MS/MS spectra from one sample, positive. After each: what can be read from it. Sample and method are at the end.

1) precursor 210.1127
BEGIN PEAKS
67.055: 28 "C5H7+"
81.070: 25 "C6H9+"
83.049: 29 "C5H7O+"
87.044: 52 "C4H7O2+"
93.070: 19 "C7H9+"
95.086: 21 "C7H11+"
97.065: 18 "C6H9O+"
107.086: 29 "C8H11+"
109.101: 20 "C8H13+"
111.044: 50 "C6H7O2+ loss of C5H9NO"
111.081: 37 "C7H11O+ loss of C4H5NO2"
121.101: 21 "C9H13+ loss of C2H3NO3"
124.076: 100 "C7H10NO+ loss of C4H6O2"
146.030: 19
149.060: 18 "C9H9O2+ loss of C2H7NO"
151.112: 25 "C10H15O+ loss of CHNO2"
153.128: 27
163.112: 29
164.107: 22 "C10H14NO+ loss of CH2O2"
168.077: 21
192.102: 95 "C11H14NO2+ loss of H2O"
210.113: 92 "precursor"
END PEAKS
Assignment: Ion formula C11H16NO3+; adduct and structure open. Retention time: 3.2 min.
Candidates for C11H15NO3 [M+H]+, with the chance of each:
  CN1C(=O)C2(C)C3CCC(O3)C2(C)C1=O: 36%
  4-(4-methoxyanilino)butanoic acid, COc1ccc(NCCCC(=O)O)cc1: 13%
  7,7-dimethyl-2-oxo-1,8-dioxaspiro[4.5]decane-4-carbonitrile, CC1(C)CC2(CCO1)OC(=O)CC2C#N: 5%
  4-(2,6-dimethyl-4-oxo-1-pyridinyl)butanoic acid, Cc1cc(=O)cc(C)n1CCCC(=O)O: 4%
  none of these: 42%

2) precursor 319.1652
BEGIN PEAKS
70.065: 7 "C4H8N+"
72.081: 6 "C4H10N+"
84.081: 8 "C5H10N+"
86.096: 6 "C5H12N+"
124.076: 36 "C7H10NO+"
136.076: 6 "C8H10NO+"
150.091: 23 "C9H12NO+"
152.071: 6 "C8H10NO2+"
159.092: 6 "C10H11N2+"
166.086: 5 "C9H12NO2+"
178.087: 18 "C10H12NO2+"
192.103: 6 "C11H14NO2+"
194.081: 9 "C10H12NO3+"
195.089: 27 "C10H13NO3+•"
196.097: 20 "C10H14NO3+"
257.165: 19 "C16H21N2O+ loss of CH2O3"
259.144: 4 "C15H19N2O2+ loss of C2H4O2"
291.170: 6 "C16H23N2O3+ loss of CO"
301.155: 45 "C17H21N2O3+ loss of H2O"
302.139: 5 "C17H20NO4+ loss of NH3"
302.159: 6
319.165: 100 "precursor"
END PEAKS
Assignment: Ion formula C17H23N2O4+; adduct and structure open. Retention time: 2.9 min.

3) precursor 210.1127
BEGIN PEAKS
67.054: 10 "C5H7+"
71.049: 15 "C4H7O+"
81.070: 5 "C6H9+"
91.054: 10 "C7H7+"
93.070: 6 "C7H9+"
95.085: 13 "C7H11+"
105.070: 6 "C8H9+"
107.086: 4 "C8H11+"
123.080: 6 "C8H11O+ loss of C3H5NO2"
124.076: 100 "C7H10NO+ loss of C4H6O2"
125.079: 8
131.086: 10 "C10H11+ loss of CH5NO3"
133.101: 40 "C10H13+ loss of CH3NO3"
147.117: 11
149.096: 7 "C10H13O+ loss of CH3NO2"
151.112: 8 "C10H15O+ loss of CHNO2"
164.107: 42 "C10H14NO+ loss of CH2O2"
165.091: 7 "C10H13O2+ loss of CH3NO"
175.112: 11
192.102: 43 "C11H14NO2+ loss of H2O"
193.123: 12
210.113: 35 "precursor"
END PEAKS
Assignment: Likely formula C11H15NO3 ([M+H]+, ion C11H16NO3+). Retention time: 2.7 min.

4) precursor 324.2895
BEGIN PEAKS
62.060: 100 "C2H8NO+"
67.055: 7 "C5H7+"
69.050: 4
69.070: 8 "C5H9+"
71.086: 8 "C5H11+"
81.070: 7 "C6H9+"
83.086: 6 "C6H11+"
90.977: 8
91.892: 13
95.086: 9 "C7H11+"
269.914: 4
307.264: 5 "C20H35O2+ loss of NH3"
324.289: 13 "precursor"
END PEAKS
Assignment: Lipid: NAE 18:2 (C20H37NO2, [M+H]+). Retention time: 6.2 min.

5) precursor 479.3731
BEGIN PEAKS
57.070: 3
67.054: 3
69.070: 8 "C5H9+"
81.070: 15 "C6H9+"
83.086: 3
90.977: 4
93.070: 4
95.086: 13 "C7H11+"
107.086: 3
109.101: 12 "C8H13+"
121.101: 3
123.117: 4 "C9H15+"
133.102: 3
137.133: 5 "C10H17+"
149.096: 5 "C10H13O+"
165.091: 100 "C10H13O2+"
166.094: 9
191.107: 4
203.107: 5 "C13H15O2+"
205.122: 12 "C13H17O2+"
343.222: 12
425.342: 4
END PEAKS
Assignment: Likely formula C29H50O5 ([M+H]+, ion C29H51O5+). Retention time: 5.6 min.
Candidates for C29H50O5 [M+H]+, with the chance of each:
  Cc1c(C)c2c(c(C)c1O)CCC(C)(CCCC(C)CCCC(C)(O)CCC(O)C(C)(C)O)O2: 30%
  Cc1c(C)c2c(c(C)c1O)CCC(C)(CCCC(CO)CCCC(CO)CCCC(C)CO)O2: 12%
  CCC(O)C(O)CCC(C)(O)CCCC(C)CCCC1(C)CCc2c(C)c(O)c(C)c(C)c2O1: 6%
  none of these: 52%

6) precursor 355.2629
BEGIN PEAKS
62.060: 14
67.055: 10 "C5H7+"
81.070: 18 "C6H9+"
90.977: 57
95.086: 13 "C7H11+"
109.101: 14 "C8H13+"
121.101: 14 "C9H13+"
145.101: 52 "C11H13+"
147.117: 9 "C11H15+"
149.133: 26 "C11H17+"
159.117: 9 "C12H15+"
161.132: 10 "C12H17+"
199.149: 10 "C15H19+"
215.180: 11 "C16H23+"
220.934: 27
288.922: 12
309.257: 100 "C23H33+ loss of CH2O2"
310.261: 23
320.258: 15
337.252: 11 "C24H33O+ loss of H2O"
338.269: 59
355.263: 64 "precursor"
END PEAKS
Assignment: Ion formula C24H35O2+; adduct and structure open. Retention time: 4.7 min.
Candidates, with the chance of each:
  12-Ketolithocholic acid, CC(CCC(=O)O)C1CCC2C3CCC4CC(O)CCC4(C)C3CC(=O)C12C as [M+H-2H2O]+: 16%
  CC(C=CC(=O)O)C1CCC2C3CCC4CCCCC4(C)C3CC(=O)C12C as [M+H-H2O]+: 5%
  none of these: 79%

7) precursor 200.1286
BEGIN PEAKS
57.070: 11 "C4H9+"
70.065: 6 "C4H8N+"
71.049: 35 "C4H7O+"
72.081: 9 "C4H10N+"
84.081: 24 "C5H10N+"
86.096: 7 "C5H12N+"
88.076: 8 "C4H10NO+"
88.968: 6
89.060: 6 "C4H9O2+"
98.060: 12 "C5H8NO+"
126.128: 11 "C8H16N+ loss of C2H2O3"
128.951: 34
131.974: 17
135.946: 7
146.961: 9
154.123: 100 "C9H16NO+ loss of CH2O2"
155.126: 6
158.961: 11
159.969: 9
172.076: 6
182.118: 7 "C10H16NO2+ loss of H2O"
200.128: 42 "precursor"
END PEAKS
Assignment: Ion formula C10H18NO3+; adduct and structure open. Retention time: 3.0 min.

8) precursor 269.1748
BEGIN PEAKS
81.070: 16 "C6H9+"
93.070: 12 "C7H9+"
95.086: 16 "C7H11+"
105.070: 10 "C8H9+"
107.086: 20 "C8H11+"
109.101: 10 "C8H13+"
133.101: 16 "C10H13+"
135.081: 31 "C9H11O+"
145.101: 10 "C11H13+"
147.117: 10 "C11H15+"
151.112: 21 "C10H15O+"
173.133: 23 "C13H17+ loss of C2H8O4"
175.112: 16 "C12H15O+ loss of C3H10O3"
179.107: 24 "C11H15O2+ loss of C4H10O2"
187.148: 17 "C14H19+ loss of CH6O4"
191.143: 21 "C13H19O+ loss of C2H6O3"
193.123: 24 "C12H17O2+ loss of C3H8O2"
205.159: 12 "C14H21O+ loss of CH2O2 + H2O"
215.143: 19 "C15H19O+ loss of 3 H2O"
233.154: 52 "C15H21O2+ loss of 2 H2O"
251.164: 37 "C15H23O3+ loss of H2O"
269.174: 100 "precursor"
END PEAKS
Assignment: Ion formula C15H25O4+; adduct and structure open. Retention time: 2.4 min.

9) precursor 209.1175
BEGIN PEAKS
55.018: 14 "C3H3O+"
67.055: 25 "C5H7+"
81.070: 13 "C6H9+"
83.049: 45 "C5H7O+"
84.960: 37
87.044: 34 "C4H7O2+"
93.070: 29 "C7H9+"
95.086: 13 "C7H11+"
107.086: 15 "C8H11+"
111.044: 100 "C6H7O2+ loss of C6H10O"
111.081: 30 "C7H11O+ loss of C5H6O2"
121.101: 15 "C9H13+ loss of C3H4O3"
124.076: 59
135.117: 22 "C10H15+ loss of C2H2O3"
145.101: 26 "C11H13+ loss of CH2O2 + H2O"
153.128: 28 "C10H17O+ loss of C2O2"
163.112: 42 "C11H15O+ loss of CH2O2"
168.077: 15
181.123: 20 "C11H17O2+ loss of CO"
191.107: 18 "C12H15O2+ loss of H2O"
192.102: 21
209.117: 18 "precursor"
END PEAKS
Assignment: Ion formula C12H17O3+; adduct and structure open. Retention time: 3.3 min.

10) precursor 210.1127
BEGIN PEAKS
67.055: 24 "C5H7+"
81.070: 6 "C6H9+"
87.044: 6 "C4H7O2+"
93.070: 9 "C7H9+"
95.049: 38 "C6H7O+"
95.086: 7 "C7H11+"
97.065: 5 "C6H9O+"
105.070: 6 "C8H9+"
107.086: 7 "C8H11+"
121.065: 5 "C8H9O+ loss of C3H7NO2"
121.101: 21 "C9H13+ loss of C2H3NO3"
123.081: 9 "C8H11O+ loss of C3H5NO2"
124.076: 100 "C7H10NO+ loss of C4H6O2"
125.079: 6
145.101: 6
146.030: 5
151.112: 6 "C10H15O+ loss of CHNO2"
163.112: 10
164.107: 21 "C10H14NO+ loss of CH2O2"
165.091: 8 "C10H13O2+ loss of CH3NO"
192.102: 10 "C11H14NO2+ loss of H2O"
210.113: 43 "precursor"
END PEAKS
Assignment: Ion formula C11H16NO3+; adduct and structure open. Retention time: 3.1 min.

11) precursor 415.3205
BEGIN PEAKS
81.070: 10 "C6H9+"
90.977: 22
95.085: 8 "C7H11+"
97.065: 6 "C6H9O+"
107.086: 7 "C8H11+"
109.101: 14 "C8H13+"
111.044: 11 "C6H7O2+"
119.086: 100 "C9H11+"
120.089: 8
121.102: 9 "C9H13+"
123.117: 7 "C9H15+"
135.081: 6 "C9H11O+"
135.117: 7 "C10H15+"
137.060: 6 "C8H9O2+"
145.101: 7 "C11H13+"
149.133: 11 "C11H17+"
177.091: 8 "C11H13O2+"
235.225: 6
278.137: 6
386.381: 7
397.310: 8 "C27H41O2+ loss of H2O"
415.321: 25 "precursor"
END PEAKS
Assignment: Ion formula C27H43O3+; adduct and structure open. Retention time: 5.5 min.

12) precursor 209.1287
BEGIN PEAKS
72.045: 2
72.081: 24 "C4H10N+"
114.091: 43 "C6H12NO+ loss of C5H5NO"
115.095: 3
122.060: 2
122.097: 49 "C8H12N+ loss of C3H5NO2"
123.100: 4
124.076: 23 "C7H10NO+ loss of C4H7NO"
139.123: 37 "C8H15N2+ loss of C3H2O2"
140.126: 3
149.107: 5 "C9H13N2+ loss of C2H4O2"
150.091: 5 "C9H12NO+ loss of C2H5NO"
164.107: 13 "C10H14NO+ loss of CH3NO"
167.118: 5 "C9H15N2O+ loss of C2H2O"
181.134: 100 "C10H17N2O+ loss of CO"
182.137: 12
191.118: 3
192.102: 3
209.128: 3 "precursor"
END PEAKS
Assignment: Ion formula C11H17N2O2+; adduct and structure open. Retention time: 2.8 min.

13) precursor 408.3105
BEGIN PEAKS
95.085: 5 "C7H11+"
107.085: 5 "C8H11+"
109.101: 7 "C8H13+"
145.101: 34 "C11H13+"
147.117: 7 "C11H15+"
149.133: 13 "C11H17+"
161.132: 6 "C12H17+"
199.148: 7 "C15H19+"
201.164: 8 "C15H21+"
213.164: 6 "C16H21+"
215.179: 11 "C16H23+"
245.153: 5
309.257: 100 "C23H33+ loss of CH9NO4"
310.261: 26
319.242: 7
337.253: 22 "C24H33O+ loss of H9NO3"
338.256: 7
355.263: 73 "C24H35O2+ loss of 2 H2O + NH3"
356.266: 21
373.273: 74 "C24H37O3+ loss of H2O + NH3"
374.277: 20
391.284: 19 "C24H39O4+ loss of NH3"
END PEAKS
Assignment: Formula C24H38O4, ion [M+NH4]+. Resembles 12-Ketolithocholic acid (CC(CCC(=O)O)C1CCC2C3CCC4CC(O)CCC4(C)C3CC(=O)C12C) but not peak for peak; possibly an isomer. Compound class: Steroids and steroid derivatives. Retention time: 4.7 min.

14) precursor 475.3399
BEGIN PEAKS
64.978: 6
69.070: 7 "C5H9+"
71.049: 6 "C4H7O+"
81.070: 10 "C6H9+"
90.977: 11
93.070: 17 "C7H9+"
95.086: 11 "C7H11+"
107.086: 13 "C8H11+"
109.101: 13 "C8H13+"
119.086: 7 "C9H11+"
121.101: 10 "C9H13+"
127.112: 10 "C8H15O+"
133.101: 9 "C10H13+"
135.117: 18 "C10H15+"
151.076: 6 "C9H11O2+"
153.128: 6 "C10H17O+"
165.091: 100 "C10H13O2+"
166.095: 11
191.107: 10 "C12H15O2+"
203.107: 10 "C13H15O2+"
205.122: 20 "C13H17O2+"
231.138: 12 "C15H19O2+"
END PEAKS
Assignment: Ion formula C29H47O5+; adduct and structure open. Likely class: Prenol lipids. Retention time: 5.6 min.

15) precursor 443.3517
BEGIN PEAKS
69.070: 10 "C5H9+"
81.070: 10 "C6H9+"
83.086: 7 "C6H11+"
90.977: 25
91.891: 4
93.070: 4 "C7H9+"
95.086: 6 "C7H11+"
109.101: 10 "C8H13+"
121.101: 6 "C9H13+"
123.117: 5 "C9H15+"
137.096: 4 "C9H13O+"
137.133: 4 "C10H17+"
151.075: 8 "C9H11O2+"
158.964: 6
162.198: 4
165.091: 100 "C10H13O2+"
166.094: 13
177.091: 7 "C11H13O2+"
191.107: 4
199.148: 4
205.122: 7 "C13H17O2+"
241.229: 4
END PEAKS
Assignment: Ion formula C29H47O3+; adduct and structure open. Likely class: Prenol lipids. Retention time: 5.7 min.
Candidates, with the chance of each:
  13'-carboxy-alpha-tocopherol, Cc1c(C)c2c(c(C)c1O)CCC(C)(CCCC(C)CCCC(C)CCCC(C)C(=O)O)O2 as [M+H-H2O]+: 17%
  CC(C)=CCCC(C)=CCCC(C)=CCCC(C)(O)CCc1c(C)c(O)c(C)c(C)c1O as [M+H]+: 6%
  CC(C=O)=CCCC(C)CCCC(C)CCCC1(C)CCc2c(C)c(O)c(C)c(C)c2O1 as [M+H]+ (in silico): 4%
  none of these: 73%

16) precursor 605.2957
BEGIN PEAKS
81.982: 4
109.101: 5 "C8H13+"
124.076: 15 "C7H10NO+"
134.097: 9 "C9H12N+"
138.055: 5 "C7H8NO2+"
147.124: 4
162.804: 4
180.102: 100 "C10H14NO2+"
181.105: 4
182.082: 5 "C9H12NO3+"
204.087: 6 "C8H14NO5+"
211.777: 5
257.165: 8 "C16H21N2O+"
282.265: 4
285.123: 8 "C16H17N2O3+"
301.155: 20 "C17H21N2O3+"
303.133: 8 "C16H19N2O4+"
303.171: 20 "C17H23N2O3+"
315.134: 7 "C17H19N2O4+"
317.150: 28 "C17H21N2O4+"
357.180: 7 "C20H25N2O4+"
400.398: 4
END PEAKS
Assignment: Likely formula C33H40N4O7 ([M+H]+, ion C33H41N4O7+). Likely class: Tetrapyrroles and derivatives. Retention time: 3.6 min.

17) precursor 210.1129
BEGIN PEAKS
67.055: 2
72.081: 4
95.086: 4 "C7H11+"
96.081: 4 "C6H10N+"
114.091: 6 "C6H12NO+ loss of C5H4O2"
122.097: 10 "C8H12N+ loss of C3H4O3"
123.080: 6 "C8H11O+ loss of C3H5NO2"
124.076: 100 "C7H10NO+ loss of C4H6O2"
125.079: 8
137.096: 3
139.123: 5
140.107: 2
150.092: 4
164.107: 20 "C10H14NO+ loss of CH2O2"
165.091: 7 "C10H13O2+ loss of CH3NO"
165.110: 2
167.094: 5
168.102: 4 "C9H14NO2+ loss of C2H2O"
181.134: 13
182.137: 4
192.102: 12 "C11H14NO2+ loss of H2O"
210.113: 32 "precursor"
END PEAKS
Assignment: Likely formula C11H15NO3 ([M+H]+, ion C11H16NO3+). Retention time: 2.9 min.

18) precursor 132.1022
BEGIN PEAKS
62.929: 6
69.070: 3
72.081: 3
86.097: 100 "C5H12N+ loss of CH2O2"
87.100: 6
88.004: 25
89.002: 13
97.010: 8
98.007: 3
114.092: 5 "C6H12NO+ loss of H2O"
115.964: 6
117.960: 3
121.966: 6
132.102: 2 "precursor"
END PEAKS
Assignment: Likely formula C6H13NO2 ([M+H]+, ion C6H14NO2+). Likely class: Carboxylic acids and derivatives. Retention time: 6.0 min.
Candidates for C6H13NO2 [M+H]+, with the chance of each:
  Leucine, CC(C)CC(N)C(=O)O: 13%
  Isoleucine, CCC(C)C(N)C(=O)O: 6%
  Norleucine, CCCCC(N)C(=O)O: 4%
  none of these: 77%

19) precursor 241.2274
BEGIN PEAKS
55.055: 4 "C4H7+"
57.070: 3
61.040: 13
69.070: 11 "C5H9+"
73.040: 83 "C2H5N2O+"
83.086: 9 "C6H11+"
95.086: 2
97.101: 6 "C7H13+"
109.101: 2
111.117: 5 "C8H15+"
121.101: 2
125.133: 2
131.974: 2
159.969: 3
177.980: 3
198.222: 5 "C13H28N+ loss of HNCO"
241.227: 100 "precursor"
END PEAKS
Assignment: Likely formula C14H28N2O ([M+H]+, ion C14H29N2O+). Retention time: 4.2 min.
Candidates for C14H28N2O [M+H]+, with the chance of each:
  4-undecylimidazolidin-2-one, CCCCCCCCCCCC1CNC(=O)N1: 8%
  5,5-dipentyl-1,3-diazinan-2-one, CCCCCC1(CCCCC)CNC(=O)NC1: 7%
  4,5,6-tri(propan-2-yl)-1,3-diazepan-2-one, CC(C)C1CNC(=O)NC(C(C)C)C1C(C)C: 4%
  CCCCCC1(CCCCC)CCNC(=O)N1 (in silico): 3%
  none of these: 78%

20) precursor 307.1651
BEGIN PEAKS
124.076: 3
126.092: 5 "C7H12NO+"
136.076: 11 "C8H10NO+"
138.092: 27 "C8H12NO+"
139.095: 2
152.071: 16 "C8H10NO2+"
164.071: 100 "C9H10NO2+"
165.074: 10
170.081: 5 "C8H12NO3+"
182.081: 26 "C9H12NO3+"
183.085: 2
289.155: 3
307.166: 3 "precursor"
END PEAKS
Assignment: Ion formula C16H23N2O4+; adduct and structure open. Retention time: 2.8 min.

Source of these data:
Organism or sample type: Homo sapiens
Acquired on: Q Exactive
Study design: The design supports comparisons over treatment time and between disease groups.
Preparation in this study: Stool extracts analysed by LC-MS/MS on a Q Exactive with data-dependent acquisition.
Sample: clinical group: Crohn's disease; time: week 6; material: feces
Title: Untargeted Metabolomics Samples UCSD
